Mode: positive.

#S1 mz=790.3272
strong (>30%): 105.0338 [C7H5O+] 263.1420 [C19H19O+] 281.1536 [C19H21O2+] 309.1463 [C20H21O3+] 327.1583 [C20H23O4+] 341.1737 [C21H25O4+] 369.1674 [C22H25O5+] 429.1918 [C24H29O7+] 551.2211 [C23H37NO14+•]
medium (5-30%): 291.1377 [C20H19O2+] 299.1631 [C19H23O3+] 323.1605 351.1538 387.1804 [C22H27O6+] 401.1949 [C23H29O6+] 411.1786 [C24H27O6+] 491.2002 533.2149 [C31H33O8+] 593.2357 [C33H37O10+ loss of C6H15NO6] 653.2562 [C35H41O12+ loss of C4H11NO4] 713.2743 790.3324 [C39H52NO16+ (precursor)]
-> Ion formula C39H52NO16+; adduct and structure open. It comes off at 5.9 min.

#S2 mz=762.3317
strong (>30%): 309.1490 [C20H21O3+] 327.1590 [C20H23O4+] 369.1700 [C22H25O5+] 625.2617 [C34H41O11+ loss of C4H11NO4] 685.2869 [C36H45O13+ loss of C2H7NO2]
medium (5-30%): 105.0344 [C7H5O+] 107.0486 [C7H7O+] 253.1560 281.1554 [C19H21O2+] 291.1374 [C20H19O2+] 299.1641 [C19H23O3+] 328.1616 345.1683 [C20H25O5+] 370.1754 387.1814 [C22H27O6+] 429.1949 [C17H33O12+] 505.2214 [C30H33O7+] 549.2328 [C28H37O11+] 565.2401 [C32H37O9+ loss of C6H15NO6] 607.2556 [C27H43O15+ loss of C11H9N] 626.2617 [C33H40NO11+ loss of C5H12O4] 686.2922
-> Precursor ion composition C38H52NO15+; no structure assigned. It comes off at 6.0 min.

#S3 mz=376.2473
strong (>30%): 191.1063 [C12H15O2+ loss of C10H19NO2] 299.1998 [C20H27O2+ loss of C2H7NO2]
medium (5-30%): 109.1025 163.1113 [C11H15O+] 189.0916 [C12H13O2+ loss of C10H21NO2] 203.1065 [C13H15O2+ loss of C9H19NO2] 213.1289 [C15H17O+ loss of C7H17NO3] 215.1451 243.1363 [C16H19O2+ loss of C6H15NO2] 243.1735 [C17H23O+ loss of C5H11NO3] 257.1543 [C17H21O2+ loss of C5H13NO2] 271.2043 [C19H27O+ loss of C3H7NO3] 281.1890 [C20H25O+ loss of C2H9NO3] 300.2037
weak (<5%): 121.0991 173.0951 [C12H13O+] 173.1302 225.1658 229.1211 [C15H17O2+ loss of C7H17NO2] 229.1582 [C16H21O+ loss of C6H13NO3] 241.1563 253.1956 [C19H25+ loss of C3H9NO4]
-> C22H34NO4+; most likely C22H30O4 as [M+NH4]+. No structure assigned. Class: Prenol lipids. It comes off at 6.0 min.

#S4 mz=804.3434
strong (>30%): 263.1408 281.1517 [C19H21O2+] 299.1600 309.1482 [C20H21O3+] 323.1624 [C21H23O3+] 327.1551 341.1728 [C21H25O4+] 369.1699 [C22H25O5+] 387.1802 [C22H27O6+] 401.1956 [C23H29O6+] 429.1867 [C31H25O2+] 727.2974 [C38H47O14+ loss of C2H7NO2]
medium (5-30%): 291.1360 [C20H19O2+] 310.1490 328.1596 345.1660 [C27H21+] 351.1576 [C22H23O4+] 411.1796 [C24H27O6+] 505.2157 565.2366 [C24H39NO14+•] 667.2764 [C36H43O12+ loss of C4H11NO4] 804.3406 [C40H54NO16+ (precursor)]
-> Ion formula C40H54NO16+; adduct and structure open. It comes off at 6.0 min.

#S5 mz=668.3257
strong (>30%): 124.0391 249.1621 [C19H21+] 267.1754 [C19H23O+] 277.1578 [C20H21O+] 285.1843 [C19H25O2+] 295.1681 [C20H23O2+] 313.1781 [C20H25O3+] 337.1794 [C22H25O3+] 355.1899 [C22H27O4+]
medium (5-30%): 239.1440 [C17H19O+] 278.1645 [C20H22O+•] 296.1653 [C19H22NO2+] 309.1832 [C21H25O2+] 327.1601 [C20H23O4+] 327.1915 351.2003 [C16H31O8+] 397.1990 [C24H29O5+] 415.2151 [C17H35O11+] 429.2252 [C25H33O6+] 450.1861 [C23H30O9+•] 471.2293 489.2436
-> Ion formula C33H50NO13+; adduct and structure open. It comes off at 6.1 min.

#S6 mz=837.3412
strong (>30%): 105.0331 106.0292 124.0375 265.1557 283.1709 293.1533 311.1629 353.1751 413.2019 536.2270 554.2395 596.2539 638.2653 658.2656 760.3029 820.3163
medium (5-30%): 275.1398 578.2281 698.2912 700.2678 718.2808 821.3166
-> Not annotated. It comes off at 6.1 min.

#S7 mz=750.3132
strong (>30%): 105.0332 [C7H5O+] 281.1525 [C19H21O2+] 299.1630 [C19H23O3+] 309.1476 [C20H21O3+] 327.1589 [C20H23O4+] 341.1726 [C21H25O4+] 369.1696 [C22H25O5+] 387.1815 [C22H27O6+] 401.1933 [C23H29O6+] 429.1902 [C24H29O7+] 489.2110 [C26H33O9+] 611.2485 [C33H39O11+ loss of C7H9NO2]
medium (5-30%): 203.0710 [C12H11O3+] 245.0806 [C14H13O4+] 253.1568 [C18H21O+] 263.0917 [C14H15O5+] 323.1613 339.1222 [C20H19O5+] 447.1997 [C24H31O8+] 491.2056 [C29H31O7+] 612.2503 750.3126 [C40H48NO13+ (precursor)]
-> C40H48NO13+; most likely C40H44O13 as [M+NH4]+. No structure assigned. It comes off at 6.2 min.

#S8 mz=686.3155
strong (>30%): 124.0395 [C6H6NO2+] 267.1735 [C19H23O+] 277.1566 [C20H21O+] 295.1697 [C20H23O2+] 478.2232 [C28H32NO6+] 566.2720 686.3177 [C36H48NO12+ (precursor)]
medium (5-30%): 106.0288 [C6H4NO+] 107.0495 [C7H7O+] 133.1004 [C10H13+] 249.1609 285.1823 296.1697 [C12H26NO7+] 313.1787 [C20H25O3+] 415.2070 418.2012 [C26H28NO4+] 460.2117 [C28H30NO5+] 468.2410 538.2438 [C30H36NO8+ loss of C6H12O4] 598.2786 626.2979 [C34H44NO10+ loss of C2H4O2] 668.3090 [C36H46NO11+ loss of H2O]
-> C36H48NO12+; most likely C36H47NO12 as [M+H]+. No structure assigned. It comes off at 6.2 min.

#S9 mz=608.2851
strong (>30%): 105.0330 [C7H5O+] 283.1687 [C19H23O2+] 287.1628 [C18H23O3+] 301.1798 [C19H25O3+] 311.1659 [C20H23O3+] 329.1732 [C20H25O4+] 347.1842 [C20H27O5+] 451.2112 [C27H31O6+ loss of C7H11NO3] 469.2199 [C27H33O7+ loss of C7H9NO2]
medium (5-30%): 107.0844 [C8H11+] 149.0965 [C10H13O+] 177.0918 [C11H13O2+] 179.1055 [C11H15O2+] 205.1228 [C13H17O2+] 221.1150 241.1559 255.1716 265.1569 [C19H21O+] 269.1480 330.1732 [C12H28NO9+] 423.2148 [C26H31O5+ loss of C8H11NO4] 470.2231
-> C34H42NO9+; most likely C34H38O9 as [M+NH4]+. No structure assigned. It comes off at 6.2 min.

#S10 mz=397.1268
strong (>30%): 365.0996 [C21H17O6+ loss of CH4O]
medium (5-30%): 337.1059 [C20H17O5+ loss of C2H4O2] 366.1025 397.1243 [C22H21O7+ (precursor)]
weak (<5%): 309.1073 338.1182 379.2954
-> C22H21O7+; most likely C22H20O7 as [M+H]+. No structure assigned. It comes off at 6.4 min.
Candidates for C22H20O7 [M+H]+, with the chance of each: COC(=O)Cc1c(C)c2ccc(OCC(=O)c3cccc(OC)c3)cc2oc1=O: 5%; COC(=O)Cc1c(C)c2ccc(OCC(=O)OCc3ccccc3)cc2oc1=O: 5%; something else: 90%

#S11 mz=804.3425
strong (>30%): 281.1519 [C19H21O2+] 309.1481 [C20H21O3+] 327.1586 [C20H23O4+] 341.1762 [C21H25O4+] 369.1697 [C22H25O5+] 387.1784 [C22H27O6+] 401.1953 [C23H29O6+] 429.1873 804.3418 [C40H54NO16+ (precursor)]
medium (5-30%): 291.1373 [C20H19O2+] 299.1604 310.1517 323.1649 [C21H23O3+] 328.1629 351.1554 411.1799 [C24H27O6+] 489.2059 505.2209 [C30H33O7+] 547.2372 [C25H39O13+] 565.2506 [C25H41O14+] 727.2961 [C38H47O14+ loss of C2H7NO2] 744.3170 [C38H50NO14+ loss of C2H4O2]
-> C40H54NO16+; most likely C40H50O16 as [M+NH4]+. No structure assigned. It comes off at 6.4 min.

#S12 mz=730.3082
strong (>30%): 105.0330 [C7H5O+] 245.0802 [C14H13O4+] 281.1530 [C19H21O2+] 299.1628 [C19H23O3+] 309.1475 [C20H21O3+] 327.1571 [C20H23O4+] 341.1714 369.1679 [C22H25O5+] 429.1879 [C24H29O7+] 593.2358 [C33H37O10+ loss of C4H11NO4] 653.2578 [C35H41O12+ loss of C2H7NO2] 730.3089 [C37H48NO14+ (precursor)]
medium (5-30%): 263.1429 [C19H19O+] 271.1664 351.1614 359.1840 [C21H27O5+] 387.1823 401.1937 [C23H29O6+] 411.1787 [C24H27O6+] 471.1978 [C26H31O8+] 489.2066 533.2155 [C31H33O8+ loss of C6H15NO6]
-> Ion formula C37H48NO14+; adduct and structure open. Class: Prenol lipids. It comes off at 6.5 min.

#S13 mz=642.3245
strong (>30%): 105.0338 [C7H5O+] 309.1465 [C20H21O3+] 327.1591 [C20H23O4+]
medium (5-30%): 135.0804 [C9H11O+] 163.0746 [C10H11O2+] 181.0842 239.1032 239.1428 [C17H19O+] 263.1432 [C19H19O+] 267.1391 [C18H19O2+] 281.1535 [C19H21O2+] 285.1478 [C18H21O3+] 291.1356 293.1586 [C13H25O7+] 299.1624 [C19H23O3+] 310.1521 311.1646 [C20H23O3+] 328.1587 [C12H26NO9+] 345.1677 [C20H25O5+] 369.1740 [C15H29O10+] 491.2008
weak (<5%): 187.0713
-> C35H48NO10+; most likely C35H44O10 as [M+NH4]+. No structure assigned. Class: Prenol lipids. It comes off at 6.5 min.

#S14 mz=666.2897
strong (>30%): 105.0324 [C7H5O+] 299.1635 [C19H23O3+] 327.1547 509.2139 [C29H33O8+ loss of C7H11NO3]
medium (5-30%): 123.0804 [C8H11O+] 151.0741 [C9H11O2+] 177.0918 [C11H13O2+] 193.0857 [C11H13O3+] 203.0687 [C12H11O3+] 241.1193 281.1510 309.1463 [C20H21O3+] 317.1721 345.1631 [C27H21+] 359.1872 [C21H27O5+] 387.1748 421.1951 449.1959 [C27H29O6+] 467.1994 481.2161 527.2263 [C29H35O9+ loss of C7H9NO2] 631.2518 [C36H39O10+ loss of H2O + NH3]
-> Ion formula C36H44NO11+; adduct and structure open. It comes off at 6.6 min.

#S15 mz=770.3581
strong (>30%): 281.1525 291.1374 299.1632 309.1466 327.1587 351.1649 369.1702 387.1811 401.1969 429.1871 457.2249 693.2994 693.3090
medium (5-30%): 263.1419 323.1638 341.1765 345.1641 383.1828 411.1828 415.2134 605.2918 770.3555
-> No confident match or formula. It comes off at 6.7 min.

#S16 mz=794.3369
strong (>30%): 105.0329 [C7H5O+] 265.1572 [C19H21O+] 283.1686 [C19H23O2+] 293.1533 [C20H21O2+] 311.1643 [C20H23O3+] 353.1743 [C22H25O4+] 371.1834 [C22H27O5+] 413.1957 [C24H29O6+] 431.2065 [C24H31O7+] 655.2697 [C35H43O12+ loss of C7H9NO2]
medium (5-30%): 171.1150 247.1462 [C19H19+] 325.1812 [C21H25O3+] 329.1774 [C23H23NO+•] 335.1690 [C15H27O8+] 343.1882 [C21H27O4+] 415.1900 [C27H27O4+] 473.2177 [C26H33O8+] 533.2283 [C27H35NO10+•] 535.2293 [C31H35O8+] 595.2581 794.3402 [C42H52NO14+ (precursor)]
-> Ion formula C42H52NO14+; adduct and structure open. It comes off at 6.7 min.

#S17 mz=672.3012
strong (>30%): 105.0331 [C7H5O+] 187.0746 [C12H11O2+] 265.1594 [C19H21O+] 279.1236 [C15H19O5+] 283.1692 [C19H23O2+] 293.1536 [C20H21O2+] 311.1647 [C20H23O3+] 323.1239 325.1781 [C21H25O3+] 343.1935 353.1732 [C22H25O4+] 473.2131 595.2549 [C33H39O10+ loss of C2H7NO2]
medium (5-30%): 201.0879 219.1009 [C13H15O3+] 247.0932 301.1793 [C19H25O3+] 307.1178 [C16H19O6+] 371.1852 [C22H27O5+] 385.1992 [C23H29O5+] 445.2275 [C18H37O12+] 475.2154
-> Ion formula C35H46NO12+; adduct and structure open. Class: Prenol lipids. It comes off at 6.8 min.

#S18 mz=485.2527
strong (>30%): 311.1635 [C20H23O3+ loss of C8H14O4]
medium (5-30%): 97.0636 [C6H9O+] 293.1537 [C20H21O2+ loss of C8H16O5] 312.1655 329.1727 [C20H25O4+ loss of C8H12O3]
weak (<5%): 247.1495 265.1600 283.1639 330.1691 353.1734 [C22H25O4+ loss of C6H12O3] 371.1870
-> Ion formula C28H37O7+; adduct and structure open. It comes off at 6.9 min.

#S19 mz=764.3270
strong (>30%): 105.0349 245.0802 [C14H13O4+] 263.0956 [C17H13NO2+•] 281.1511 299.1645 [C19H23O3+] 309.1478 [C20H21O3+] 327.1577 [C20H23O4+] 341.1753 [C21H25O4+] 369.1649 [C29H21+] 387.1794 [C22H27O6+] 489.2103 [C26H33O9+] 611.2473 [C33H39O11+ loss of C8H11NO2] 625.2601 [C34H41O11+ loss of C7H9NO2] 764.3322 [C41H50NO13+ (precursor)]
medium (5-30%): 175.0738 203.0714 [C12H11O3+] 253.1588 [C18H21O+] 310.1519 401.1967 [C23H29O6+] 429.1854 447.2034 [C24H31O8+] 505.2256
-> Ion formula C41H50NO13+; adduct and structure open. It comes off at 6.9 min.

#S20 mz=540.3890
strong (>30%): 81.0706 [C6H9+] 91.0549 [C7H7+] 93.0697 [C7H9+] 95.0851 [C7H11+] 105.0695 [C8H9+] 107.0854 [C8H11+] 109.1012 [C8H13+] 119.0848 [C9H11+] 121.1013 [C9H13+] 125.0953 [C8H13O+] 131.0851 [C10H11+] 133.1005 [C10H13+] 135.1164 [C10H15+] 143.0847 [C11H11+] 145.1002 [C11H13+] 147.1161 [C11H15+] 157.1004 [C12H13+] 159.1171 [C12H15+] 171.1162 [C13H15+] 173.1318 [C13H17+] 175.1478 [C13H19+] 185.1301
-> C30H54NO7+; most likely C30H50O7 as [M+NH4]+. No structure assigned. It comes off at 6.9 min.

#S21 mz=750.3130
strong (>30%): 105.0330 [C7H5O+] 281.1528 [C19H21O2+] 299.1615 309.1489 [C20H21O3+] 327.1598 [C20H23O4+] 341.1766 [C21H25O4+] 369.1691 [C22H25O5+] 491.2057 [C29H31O7+] 551.2275 [C31H35O9+ loss of C9H13NO4] 611.2512 [C33H39O11+ loss of C7H9NO2]
medium (5-30%): 203.0699 [C12H11O3+] 253.1595 [C18H21O+] 387.1807 [C22H27O6+] 401.1937 [C23H29O6+] 403.1898 [C26H27O4+] 429.1875 [C24H29O7+] 431.1798 [C19H29NO10+•] 463.2102 [C28H31O6+] 489.2122 [C26H33O9+] 612.2517 673.2667 [C38H41O11+ loss of C2H7NO2] 750.3130 [C40H48NO13+ (precursor)]
-> C40H48NO13+; most likely C40H44O13 as [M+NH4]+. No structure assigned. It comes off at 6.9 min.

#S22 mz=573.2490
strong (>30%): 293.1536 [C20H21O2+] 311.1623 [C20H23O3+]
medium (5-30%): 105.0337 [C7H5O+] 109.0992 124.0400 161.0924 183.1173 [C14H15+] 189.0857 223.1102 [C16H15O+] 227.1087 237.1613 247.1446 251.1257 251.1327 261.2200 [C18H29O+] 265.1591 [C19H21O+] 275.1408 283.1696 [C19H23O2+] 312.1631 329.1708 415.1942 433.1985 [C27H29O5+ loss of C7H8O3]
-> Ion formula C34H37O8+; adduct and structure open. This ion alone may not settle the call. It comes off at 6.9 min.

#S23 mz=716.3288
strong (>30%): 105.0330 [C7H5O+] 249.1644 [C19H21+] 267.1730 [C19H23O+] 277.1577 [C20H21O+] 285.1851 [C19H25O2+] 295.1672 [C20H23O2+] 313.1798 [C20H25O3+] 337.1800 [C22H25O3+] 355.1902 [C22H27O4+] 397.2036 639.2816 [C35H43O11+ loss of C2H7NO2]
medium (5-30%): 299.1580 309.1830 [C21H25O2+] 327.1566 [C20H23O4+] 327.1938 [C21H27O3+] 387.2215 [C16H35O10+] 415.2155 [C17H35O11+] 457.2224 [C26H33O7+] 517.2472 519.2342 [C31H35O7+ loss of C6H15NO6] 577.2533 [C29H39NO11+•] 716.3260 [C37H50NO13+ (precursor)]
-> Ion formula C37H50NO13+; adduct and structure open. It comes off at 7.0 min.

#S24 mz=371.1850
strong (>30%): 293.1523 [C20H21O2+ loss of C2H6O3] 311.1638 [C20H23O3+ loss of C2H4O2] 329.1762 [C20H25O4+ loss of C2H2O]
medium (5-30%): 187.1124 [C13H15O+ loss of C9H12O4] 211.1123 [C15H15O+ loss of C7H12O4] 223.1145 239.1080 [C16H15O2+ loss of C6H12O3] 241.1223 [C16H17O2+ loss of C6H10O3] 247.1452 249.1191 253.1526 260.1170 263.1389 265.1581 [C19H21O+ loss of C3H6O4] 267.1397 [C18H19O2+ loss of C4H8O3] 269.1139 275.1412 [C20H19O+ loss of C2H8O4] 283.1729 294.1568 312.1664 353.1752 [C22H25O4+ loss of H2O] 371.1852 [C22H27O5+ (precursor)]
-> Ion formula C22H27O5+; adduct and structure open. It comes off at 7.0 min.

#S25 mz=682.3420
strong (>30%): 249.1636 [C19H21+] 267.1749 [C19H23O+] 277.1594 [C20H21O+] 285.1838 [C19H25O2+] 295.1692 [C20H23O2+] 313.1816 [C20H25O3+] 337.1793 [C22H25O3+] 355.1896 [C22H27O4+]
medium (5-30%): 171.1159 [C13H15+] 239.1423 [C17H19O+] 296.1709 309.1859 [C21H25O2+] 327.1948 [C21H27O3+] 338.1837 373.1950 [C29H25+] 397.2020 [C24H29O5+] 415.2151 [C17H35O11+] 443.2395 [C26H35O6+] 485.2505 [C28H37O7+ loss of C6H15NO6] 503.2635 [C28H39O8+ loss of C6H13NO5] 545.2714 [C30H41O9+ loss of C4H11NO4] 605.2900
-> C34H52NO13+; most likely C34H48O13 as [M+NH4]+. No structure assigned. It comes off at 7.0 min.

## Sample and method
Organism: Euphorbia cyparissias
Mass spectrometer: Maxis II q-TOF
Preparation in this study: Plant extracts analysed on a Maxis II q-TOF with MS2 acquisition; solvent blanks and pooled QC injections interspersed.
Data set: Various plant parts
Keywords: Euphorbia, LC-MS
